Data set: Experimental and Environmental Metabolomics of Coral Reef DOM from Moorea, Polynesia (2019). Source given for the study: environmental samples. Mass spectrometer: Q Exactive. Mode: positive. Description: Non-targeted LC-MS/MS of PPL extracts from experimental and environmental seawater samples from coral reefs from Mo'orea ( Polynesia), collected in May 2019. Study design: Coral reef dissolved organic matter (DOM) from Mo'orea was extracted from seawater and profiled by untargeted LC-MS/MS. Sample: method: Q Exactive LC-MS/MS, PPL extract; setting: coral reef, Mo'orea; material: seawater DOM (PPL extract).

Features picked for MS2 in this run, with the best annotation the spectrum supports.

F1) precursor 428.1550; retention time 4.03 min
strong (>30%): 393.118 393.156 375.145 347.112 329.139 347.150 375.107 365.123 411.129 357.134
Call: Composition C19H26NO10+; not identified further.
Assigned peaks: m/z 347.112 C18H19O7+ (CH7NO3 lost); m/z 365.123 C18H21O8+ (CH5NO2 lost); m/z 375.107 C19H19O8+ (2 H2O + NH3 lost); m/z 393.118 C19H21O9+ (H2O + NH3 lost); m/z 411.129 C19H23O10+ (NH3 lost)

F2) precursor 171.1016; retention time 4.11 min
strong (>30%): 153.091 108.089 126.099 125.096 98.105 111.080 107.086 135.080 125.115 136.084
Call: Likely formula C9H14O3 ([M+H]+, ion C9H15O3+).
Assigned peaks: m/z 107.086 C8H11+ (CH2O2 + H2O lost); m/z 111.080 C7H11O+ (C2H4O2 lost); m/z 125.096 C8H13O+ (CH2O2 lost); m/z 135.080 C9H11O+ (2 H2O lost); m/z 153.091 C9H13O2+ (H2O lost)

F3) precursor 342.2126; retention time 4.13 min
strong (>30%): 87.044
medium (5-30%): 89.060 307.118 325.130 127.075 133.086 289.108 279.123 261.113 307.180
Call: Likely formula C14H28O8 ([M+NH4]+, ion C14H32NO8+).
Assigned peaks: m/z 87.044 C4H7O2+; m/z 89.060 C4H9O2+; m/z 127.075 C7H11O2+; m/z 133.086 C6H13O3+

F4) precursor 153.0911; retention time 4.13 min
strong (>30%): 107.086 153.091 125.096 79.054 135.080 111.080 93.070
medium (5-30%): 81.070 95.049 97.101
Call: Composition C9H13O2+; not identified further. Possibly formed in the source.
Assigned peaks: m/z 79.054 C6H7+ (C3H6O2 lost); m/z 81.070 C6H9+ (C3H4O2 lost); m/z 93.070 C7H9+ (C2H4O2 lost); m/z 95.049 C6H7O+ (C3H6O lost); m/z 97.101 C7H13+ (C2O2 lost); m/z 107.086 C8H11+ (CH2O2 lost); m/z 111.080 C7H11O+ (C2H2O lost); m/z 125.096 C8H13O+ (CO lost); m/z 135.080 C9H11O+ (H2O lost); m/z 153.091 C9H13O2+ precursor

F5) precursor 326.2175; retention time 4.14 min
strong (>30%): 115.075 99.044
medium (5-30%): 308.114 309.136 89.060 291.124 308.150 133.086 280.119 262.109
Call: Likely formula C14H28O7 ([M+NH4]+, ion C14H32NO7+).
Ranked candidates for C14H28O7 [M+NH4]+: C=COCCOCCOCCOCCOCCOCCO: 13%; 21-Crown-7, C1COCCOCCOCCOCCOCCOCCO1: 3%; something else: 84%
Assigned peaks: m/z 89.060 C4H9O2+; m/z 99.044 C5H7O2+; m/z 115.075 C6H11O2+; m/z 133.086 C6H13O3+
